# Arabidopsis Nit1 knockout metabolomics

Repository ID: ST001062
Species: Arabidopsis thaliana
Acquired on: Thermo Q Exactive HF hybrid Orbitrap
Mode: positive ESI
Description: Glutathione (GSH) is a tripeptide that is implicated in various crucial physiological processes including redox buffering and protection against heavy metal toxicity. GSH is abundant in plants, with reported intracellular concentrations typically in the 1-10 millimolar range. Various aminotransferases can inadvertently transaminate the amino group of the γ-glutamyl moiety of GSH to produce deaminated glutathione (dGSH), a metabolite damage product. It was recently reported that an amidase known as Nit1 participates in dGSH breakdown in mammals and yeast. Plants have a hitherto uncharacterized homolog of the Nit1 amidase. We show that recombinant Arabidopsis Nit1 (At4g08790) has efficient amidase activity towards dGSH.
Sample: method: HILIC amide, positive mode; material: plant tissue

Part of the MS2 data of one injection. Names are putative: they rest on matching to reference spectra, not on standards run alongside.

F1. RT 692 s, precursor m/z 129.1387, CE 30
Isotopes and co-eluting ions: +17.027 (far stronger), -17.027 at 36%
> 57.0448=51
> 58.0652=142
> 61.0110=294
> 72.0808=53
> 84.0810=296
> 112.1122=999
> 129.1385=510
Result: C7H17N2+; most likely C7H16N2 as [M+H]+. No structure assigned. Class: Organonitrogen compounds. Estimated probability 0.93.
Peak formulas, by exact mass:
129.1385 = C7H17N2+ (precursor)
112.1122 = C7H14N+
84.0810 = C5H10N+
72.0808 = C4H10N+
58.0652 = C3H8N+
57.0448 = C2H5N2+
Candidates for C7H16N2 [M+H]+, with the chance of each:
23% 3-pyrrolidin-1-ylpropan-1-amine, NCCCN1CCCC1
77% something else

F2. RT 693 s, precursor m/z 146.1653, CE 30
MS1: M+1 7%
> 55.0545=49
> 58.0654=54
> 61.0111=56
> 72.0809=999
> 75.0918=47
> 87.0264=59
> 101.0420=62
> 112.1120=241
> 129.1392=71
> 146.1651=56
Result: C7H19N3, seen as [M+H]+. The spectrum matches spermidine, NCCCCNCCCN (MSI level 2). Class: Organonitrogen compounds.
Peak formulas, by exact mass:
146.1651 = C7H20N3+ (precursor)
129.1392 = C7H17N2+
75.0918 = C3H11N2+
72.0809 = C4H10N+ (piece *CCCCN)
58.0654 = C3H8N+
55.0545 = C4H7+

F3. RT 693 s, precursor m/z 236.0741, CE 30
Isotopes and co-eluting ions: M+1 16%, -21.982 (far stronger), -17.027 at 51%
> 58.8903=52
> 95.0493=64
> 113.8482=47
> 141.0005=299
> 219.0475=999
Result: Best structure, with high confidence: Diphenylsulfone, O=S(=O)(c1ccccc1)c1ccccc1 (C12H10O2S, [M+NH4]+). Class: Benzene and substituted derivatives. Estimated probability 0.95.
Peak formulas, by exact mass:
219.0475 = C12H11O2S+
141.0005 = C6H5O2S+ (piece *S(=O)(=O)c1ccccc1)
95.0493 = C6H7O+
Candidates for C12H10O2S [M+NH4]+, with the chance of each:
95% Diphenylsulfone, O=S(=O)(c1ccccc1)c1ccccc1
5% something else

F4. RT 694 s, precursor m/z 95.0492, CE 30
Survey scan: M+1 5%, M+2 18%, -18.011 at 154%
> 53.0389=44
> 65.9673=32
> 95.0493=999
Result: Composition C6H7O+; not identified further. Estimated probability 0.97.
Peak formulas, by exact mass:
95.0493 = C6H7O+ (precursor)
53.0389 = C4H5+

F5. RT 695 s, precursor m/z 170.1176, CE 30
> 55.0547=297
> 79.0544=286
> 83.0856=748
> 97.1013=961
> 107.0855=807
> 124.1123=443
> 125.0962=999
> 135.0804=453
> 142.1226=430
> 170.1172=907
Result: Composition C9H16NO2+; not identified further. Estimated probability 1.00.
Peak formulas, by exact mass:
170.1172 = C9H16NO2+ (precursor)
142.1226 = C8H16NO+
135.0804 = C9H11O+
125.0962 = C8H13O+
124.1123 = C8H14N+
107.0855 = C8H11+
97.1013 = C7H13+
83.0856 = C6H11+
79.0544 = C6H7+
55.0547 = C4H7+
Candidates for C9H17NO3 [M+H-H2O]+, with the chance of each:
10% 9-amino-9-oxononanoic acid, NC(=O)CCCCCCCC(=O)O
90% something else

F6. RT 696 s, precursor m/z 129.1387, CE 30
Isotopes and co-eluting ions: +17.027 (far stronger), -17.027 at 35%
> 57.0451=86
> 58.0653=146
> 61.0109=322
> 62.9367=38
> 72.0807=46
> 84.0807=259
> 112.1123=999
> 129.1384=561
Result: C7H17N2+; most likely C7H16N2 as [M+H]+. No structure assigned. Class: Organonitrogen compounds. Estimated probability 0.93.
Peak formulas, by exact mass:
129.1384 = C7H17N2+ (precursor)
112.1123 = C7H14N+
84.0807 = C5H10N+
72.0807 = C4H10N+
58.0653 = C3H8N+
57.0451 = C2H5N2+
Candidates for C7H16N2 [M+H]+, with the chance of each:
23% 3-pyrrolidin-1-ylpropan-1-amine, NCCCN1CCCC1
77% something else

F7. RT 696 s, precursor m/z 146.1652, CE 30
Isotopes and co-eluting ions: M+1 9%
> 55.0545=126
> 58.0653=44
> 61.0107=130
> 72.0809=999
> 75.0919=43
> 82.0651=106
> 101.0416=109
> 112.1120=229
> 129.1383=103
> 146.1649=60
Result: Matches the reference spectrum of spermidine. Formula C7H19N3, ion [M+H]+, structure C(CCCN)NCCCN. (Organic nitrogen compounds > Organonitrogen compounds).
Peak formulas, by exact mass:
146.1649 = C7H20N3+ (precursor)
129.1383 = C7H17N2+
75.0919 = C3H11N2+
72.0809 = C4H10N+ (piece *CCCCN)
58.0653 = C3H8N+
55.0545 = C4H7+

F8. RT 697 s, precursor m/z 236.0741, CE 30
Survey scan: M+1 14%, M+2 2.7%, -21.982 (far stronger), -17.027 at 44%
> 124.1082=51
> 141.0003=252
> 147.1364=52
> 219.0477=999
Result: Composition C12H14NO2S+; not identified further. Estimated probability 0.97.
Peak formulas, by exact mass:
219.0477 = C12H11O2S+
141.0003 = C6H5O2S+

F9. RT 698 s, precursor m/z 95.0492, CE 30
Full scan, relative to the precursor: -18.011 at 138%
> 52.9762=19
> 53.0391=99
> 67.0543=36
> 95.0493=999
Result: Composition C6H7O+; not identified further. Possibly formed in the source. Estimated probability 0.98.
Peak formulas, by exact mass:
95.0493 = C6H7O+ (precursor)
67.0543 = C5H7+
53.0391 = C4H5+

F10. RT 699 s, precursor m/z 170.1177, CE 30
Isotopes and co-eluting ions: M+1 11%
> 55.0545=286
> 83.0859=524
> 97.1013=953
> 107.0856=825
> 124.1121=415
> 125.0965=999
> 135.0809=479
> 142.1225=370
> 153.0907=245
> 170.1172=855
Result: Composition C9H16NO2+; not identified further. Estimated probability 1.00.
Peak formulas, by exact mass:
170.1172 = C9H16NO2+ (precursor)
153.0907 = C9H13O2+
142.1225 = C8H16NO+
135.0809 = C9H11O+
125.0965 = C8H13O+
124.1121 = C8H14N+
107.0856 = C8H11+
97.1013 = C7H13+
83.0859 = C6H11+
55.0545 = C4H7+
Candidates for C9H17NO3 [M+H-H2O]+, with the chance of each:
10% 9-amino-9-oxononanoic acid, NC(=O)CCCCCCCC(=O)O
90% something else

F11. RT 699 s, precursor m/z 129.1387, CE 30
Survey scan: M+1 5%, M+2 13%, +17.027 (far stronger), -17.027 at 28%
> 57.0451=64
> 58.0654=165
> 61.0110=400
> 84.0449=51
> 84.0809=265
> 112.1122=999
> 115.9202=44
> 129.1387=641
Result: C7H17N2+; most likely C7H16N2 as [M+H]+. No structure assigned. Class: Organonitrogen compounds. Estimated probability 0.92.
Peak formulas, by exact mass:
129.1387 = C7H17N2+ (precursor)
112.1122 = C7H14N+
84.0809 = C5H10N+
58.0654 = C3H8N+
57.0451 = C2H5N2+
Candidates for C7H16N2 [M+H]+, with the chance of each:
23% 3-pyrrolidin-1-ylpropan-1-amine, NCCCN1CCCC1
77% something else

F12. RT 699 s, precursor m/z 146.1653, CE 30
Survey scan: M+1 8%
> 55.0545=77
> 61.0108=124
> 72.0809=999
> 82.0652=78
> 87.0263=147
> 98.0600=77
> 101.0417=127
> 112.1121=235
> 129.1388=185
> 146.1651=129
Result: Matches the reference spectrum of spermidine. Formula C7H19N3, ion [M+H]+, structure C(CCN)NCCCCN. (Organonitrogen compounds).
Peak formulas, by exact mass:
146.1651 = C7H20N3+ (precursor)
129.1388 = C7H17N2+
72.0809 = C4H10N+ (piece *CCCCN)
55.0545 = C4H7+
